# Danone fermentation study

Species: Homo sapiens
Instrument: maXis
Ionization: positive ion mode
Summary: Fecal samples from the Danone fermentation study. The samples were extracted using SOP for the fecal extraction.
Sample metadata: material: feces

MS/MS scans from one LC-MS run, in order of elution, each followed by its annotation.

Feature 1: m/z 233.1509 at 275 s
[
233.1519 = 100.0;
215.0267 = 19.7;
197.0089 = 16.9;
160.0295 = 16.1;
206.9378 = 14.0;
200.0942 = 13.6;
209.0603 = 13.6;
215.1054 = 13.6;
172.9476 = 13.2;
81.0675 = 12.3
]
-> Not annotated.

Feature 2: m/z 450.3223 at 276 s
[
414.3012 = 100.0 = C26H40NO3+ loss of 2 H2O;
432.3102 = 31.8 = C26H42NO4+ loss of H2O;
415.3011 = 24.1;
339.2677 = 10.4 = C24H35O+ loss of C2H9NO4;
433.3152 = 10.2;
159.1139 = 5.5;
215.1741 = 5.4;
76.0386 = 5.3 = C2H6NO2+;
135.1191 = 4.6;
201.1631 = 4.5 = C15H21+
]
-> Glycoursodeoxycholic acid, CC(CCC(=O)NCC(=O)O)C1CCC2C3C(O)CC4CC(O)CCC4(C)C3CCC12C or a close isomer (C26H43NO5, [M+H]+). Confidence 0.97.

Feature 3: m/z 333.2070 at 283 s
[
149.0594 = 100.0 = C9H9O2+ loss of C11H20O2;
333.2050 = 29.5 = C20H29O4+ precursor;
287.1989 = 13.5;
315.1922 = 12.3;
288.2059 = 9.0;
279.2318 = 8.2;
149.1335 = 7.9;
297.1870 = 7.4;
321.1226 = 6.8;
105.0332 = 6.3 = C7H5O+
]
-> Ion formula C20H29O4+; adduct and structure open. Confidence 0.98.

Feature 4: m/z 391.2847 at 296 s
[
373.2738 = 100.0 = C24H37O3+ loss of H2O;
355.2627 = 92.9 = C24H35O2+ loss of 2 H2O;
309.2573 = 64.2 = C23H33+ loss of CH6O4;
391.2858 = 27.2 = C24H39O4+ precursor;
374.2771 = 25.1;
337.2533 = 21.2 = C24H33O+ loss of 3 H2O;
356.2662 = 20.0;
145.1012 = 19.7 = C11H13+;
310.2619 = 16.2;
215.1787 = 8.9 = C16H23+ loss of C8H16O4
]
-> [M+H]+ of 12-Ketolithocholic acid (C24H38O4); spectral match. C(CC(=O)O)C(C)C1CCC2C3CCC4CC(O)CCC4(C)C3CC(=O)C12C Isomers are not excluded.

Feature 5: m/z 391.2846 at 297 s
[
373.2741 = 100.0 = C24H37O3+ loss of H2O;
355.2627 = 81.2 = C24H35O2+ loss of 2 H2O;
309.2580 = 53.4 = C23H33+ loss of CH6O4;
391.2849 = 28.0 = C24H39O4+ precursor;
337.2527 = 24.7 = C24H33O+ loss of 3 H2O;
374.2770 = 21.1;
356.2671 = 20.4;
145.1017 = 16.0 = C11H13+;
310.2620 = 15.6;
215.1795 = 7.9 = C16H23+ loss of C8H16O4
]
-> C24H38O4, seen as [M+H]+. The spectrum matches 12-Ketolithocholic acid, CC(CCC(=O)O)C1CCC2C3CCC4CC(O)CCC4(C)C3CC(=O)C12C (MSI level 2).

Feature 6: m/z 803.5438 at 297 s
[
413.2667 = 100.0 = C24H38NaO4+;
414.2722 = 25.8;
391.2833 = 14.6 = C24H39O4+;
431.2717 = 8.1;
803.5388 = 6.2 = C48H76NaO8+ precursor;
415.2774 = 5.9;
392.2916 = 5.0;
411.2189 = 4.9;
413.1624 = 4.6;
227.1894 = 4.5
]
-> Ion formula C48H76NaO8+; adduct and structure open. Likely class: Steroids and steroid derivatives. Confidence 0.99.

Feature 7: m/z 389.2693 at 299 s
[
371.2583 = 100.0 = C24H35O3+ loss of H2O;
325.2526 = 36.6 = C23H33O+ loss of CH2O2 + H2O;
372.2606 = 22.0;
353.2483 = 16.8 = C24H33O2+ loss of 2 H2O;
147.1170 = 13.9 = C11H15+;
389.2697 = 9.8 = C24H37O4+ precursor;
326.2558 = 7.9;
335.2363 = 6.0 = C24H31O+ loss of 3 H2O;
307.2423 = 5.4 = C23H31+ loss of CH6O4;
145.1019 = 5.3 = C11H13+
]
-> Ion formula C24H37O4+; adduct and structure open. Confidence 1.00.

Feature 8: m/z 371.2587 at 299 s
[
371.2597 = 100.0 = C24H35O3+ precursor;
325.2527 = 96.6 = C23H33O+ loss of CH2O2;
147.1176 = 53.3 = C11H15+;
353.2475 = 36.1 = C24H33O2+ loss of H2O;
145.1017 = 20.8 = C11H13+;
199.1481 = 17.3 = C15H19+ loss of C9H16O3;
133.1016 = 13.2 = C10H13+;
326.2550 = 12.5;
307.2432 = 11.3;
165.1277 = 10.3 = C11H17O+
]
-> Ion formula C24H35O3+; adduct and structure open. Likely class: Steroids and steroid derivatives. Confidence 1.00.
Ranked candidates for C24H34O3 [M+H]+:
- CC(CCC(=O)O)C1CCC2C3C=CC4C=CCCC4(C)C3CC(=O)C12C (in silico) 10%
- 3-Oxo-5beta-chola-8(14),11-dien-24-oic Acid, CC(CCC(=O)O)C1CCC2=C3CCC4CC(=O)CCC4(C)C3C=CC21C 4%
- not listed 86%

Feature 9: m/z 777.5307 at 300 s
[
371.2589 = 100.0 = C24H35O3+;
389.2689 = 88.2 = C24H37O4+;
325.2537 = 41.2;
372.2615 = 23.9;
390.2723 = 20.4;
353.2483 = 19.4 = C24H33O2+;
326.2565 = 10.5;
147.1174 = 8.1 = C11H15+;
335.2371 = 7.4 = C24H31O+;
307.2419 = 5.4 = C23H31+
]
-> Ion formula C48H73O8+; adduct and structure open. Likely class: Steroids and steroid derivatives. Confidence 1.00.

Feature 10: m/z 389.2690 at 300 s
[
371.2583 = 100.0 = C24H35O3+ loss of H2O;
325.2525 = 39.4 = C23H33O+ loss of CH2O2 + H2O;
372.2622 = 24.0;
353.2475 = 17.3 = C24H33O2+ loss of 2 H2O;
147.1168 = 11.4 = C11H15+;
389.2697 = 8.8 = C24H37O4+ precursor;
326.2566 = 7.1;
145.1008 = 6.4 = C11H13+;
335.2362 = 5.3 = C24H31O+ loss of 3 H2O;
307.2427 = 4.9 = C23H31+ loss of CH6O4
]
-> Ion formula C24H37O4+; adduct and structure open. Confidence 1.00.

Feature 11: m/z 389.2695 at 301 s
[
371.2584 = 100.0 = C24H35O3+ loss of H2O;
325.2526 = 37.1 = C23H33O+ loss of CH2O2 + H2O;
372.2622 = 25.1;
353.2477 = 15.3 = C24H33O2+ loss of 2 H2O;
147.1172 = 12.9 = C11H15+;
389.2677 = 11.0 = C24H37O4+ precursor;
326.2542 = 8.5;
145.1018 = 7.1 = C11H13+;
335.2379 = 4.6 = C24H31O+ loss of 3 H2O;
307.2424 = 4.4 = C23H31+ loss of CH6O4
]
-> Ion formula C24H37O4+; adduct and structure open. Confidence 1.00.

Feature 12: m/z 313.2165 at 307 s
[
149.0595 = 100.0 = C9H9O2+ loss of C12H20;
313.2147 = 41.2 = C21H29O2+ precursor;
201.0934 = 18.2;
105.0327 = 9.5 = C7H5O+;
271.1716 = 7.0;
272.1729 = 6.4;
279.2328 = 5.2;
245.1538 = 5.1 = C16H21O2+ loss of C5H8;
147.1151 = 5.0;
150.0632 = 4.9
]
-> Ion formula C21H29O2+; adduct and structure open. Confidence 0.93.

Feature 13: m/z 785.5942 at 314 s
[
357.2798 = 100.0 = C24H37O2+;
358.2831 = 29.7;
375.2897 = 15.8 = C24H39O3+;
785.5941 = 13.0 = C48H81O8+ precursor;
339.2684 = 6.3 = C24H35O+;
376.2943 = 5.4;
247.1700 = 3.7;
359.2864 = 3.7;
215.1802 = 3.7;
767.5847 = 3.5
]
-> Ion formula C48H81O8+; adduct and structure open. Confidence 1.00.
Ranked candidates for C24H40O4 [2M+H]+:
- ChenoDeoxyCholic acid, CC(CCC(=O)O)C1CCC2C3C(O)CC4CC(O)CCC4(C)C3CCC12C 30%
- Hyodeoxycholic acid, CC(CCC(=O)O)C1CCC2C3CC(O)C4CC(O)CCC4(C)C3CCC12C 6%
- not listed 64%

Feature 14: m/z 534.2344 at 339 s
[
149.0598 = 100.0 = C9H9O2+;
307.1187 = 43.1;
193.0855 = 19.2 = C11H13O3+;
150.0629 = 10.8;
351.1452 = 7.1;
105.0335 = 5.5 = C7H5O+;
308.1219 = 4.0;
113.0594 = 3.5;
531.3705 = 3.3;
534.2351 = 3.3 = C27H36NO10+ precursor
]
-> Ion C27H36NO10+, likely [M+NH4]+ of C27H32O10; structure open. Confidence 0.98.
Ranked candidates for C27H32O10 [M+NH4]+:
- O=C(CCCC(=O)OCCOCCOC(=O)c1ccccc1)OCCOCCOC(=O)c1ccccc1 (in silico) 20%
- not listed 80%

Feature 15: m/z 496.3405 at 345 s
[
496.3413 = 100.0 = C24H51NO7P+ precursor;
184.0729 = 74.9 = C5H15NO4P+;
104.1069 = 17.6 = C5H14NO+;
125.0000 = 8.7 = C2H6O4P+;
478.3308 = 7.0;
261.1127 = 5.0;
86.0970 = 4.8 = C5H12N+;
185.0804 = 4.5 = C9H13O4+;
314.2799 = 4.4;
261.2693 = 3.2
]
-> LPC 16:0, C24H50NO7P, [M+H]+; lysophosphatidylcholine by its class-specific fragments.

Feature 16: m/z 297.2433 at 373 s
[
279.2321 = 100.0 = C18H31O2+ loss of H2O;
169.1232 = 52.1 = C10H17O2+ loss of C8H16O;
280.2349 = 23.1;
95.0852 = 19.1 = C7H11+;
123.1166 = 14.6 = C9H15+ loss of C9H18O3;
109.1010 = 14.0 = C8H13+ loss of C10H20O3;
127.1120 = 13.3 = C8H15O+ loss of C10H18O2;
81.0706 = 12.9 = C6H9+;
297.2430 = 10.2 = C18H33O3+ precursor;
261.2208 = 9.1 = C18H29O+ loss of 2 H2O
]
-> Ion formula C18H33O3+; adduct and structure open. Confidence 1.00.

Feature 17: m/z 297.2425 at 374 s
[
279.2323 = 100.0 = C18H31O2+ loss of H2O;
169.1222 = 40.6 = C10H17O2+ loss of C8H16O;
280.2357 = 18.5;
297.2420 = 13.9 = C18H33O3+ precursor;
109.1004 = 13.8 = C8H13+ loss of C10H20O3;
95.0856 = 12.2 = C7H11+;
81.0693 = 10.2 = C6H9+;
123.1162 = 10.1 = C9H15+ loss of C9H18O3;
261.2234 = 9.0;
127.1114 = 7.7 = C8H15O+ loss of C10H18O2
]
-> Ion formula C18H33O3+; adduct and structure open. Confidence 1.00.

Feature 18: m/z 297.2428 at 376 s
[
183.1381 = 100.0 = C11H19O2+ loss of C7H14O;
251.2372 = 50.0 = C17H31O+ loss of CH2O2;
279.2332 = 30.6;
169.1595 = 25.9 = C11H21O+ loss of C7H12O2;
184.1409 = 15.9;
252.2403 = 13.4;
95.0856 = 12.4 = C7H11+;
297.2425 = 9.6 = C18H33O3+ precursor;
141.1273 = 9.1 = C9H17O+ loss of C9H16O2;
109.1016 = 6.9 = C8H13+ loss of C10H20O3
]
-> Ion C18H33O3+, likely [M+H]+ of C18H32O3; structure open. Confidence 0.90.

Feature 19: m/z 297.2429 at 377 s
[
183.1385 = 100.0 = C11H19O2+ loss of C7H14O;
279.2327 = 69.1 = C18H31O2+ loss of H2O;
251.2377 = 50.8 = C17H31O+ loss of CH2O2;
153.1272 = 20.5 = C10H17O+ loss of C8H16O2;
169.1581 = 18.8 = C11H21O+ loss of C7H12O2;
280.2353 = 15.3;
95.0859 = 11.6 = C7H11+;
184.1415 = 10.1;
252.2429 = 10.0;
141.1274 = 9.9 = C9H17O+ loss of C9H16O2
]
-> Ion formula C18H33O3+; adduct and structure open. Confidence 1.00.

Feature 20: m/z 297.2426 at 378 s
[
279.2318 = 100.0 = C18H31O2+ loss of H2O;
153.1278 = 24.7 = C10H17O+ loss of C8H16O2;
280.2369 = 18.6;
141.1264 = 13.8 = C9H17O+ loss of C9H16O2;
251.2377 = 13.4 = C17H31O+ loss of CH2O2;
183.1395 = 13.0;
261.2206 = 11.7 = C18H29O+ loss of 2 H2O;
121.1010 = 9.1 = C9H13+ loss of C9H20O3;
233.2259 = 8.2 = C17H29+ loss of CH2O2 + H2O;
95.0852 = 7.3 = C7H11+
]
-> Ion formula C18H33O3+; adduct and structure open. Confidence 1.00.
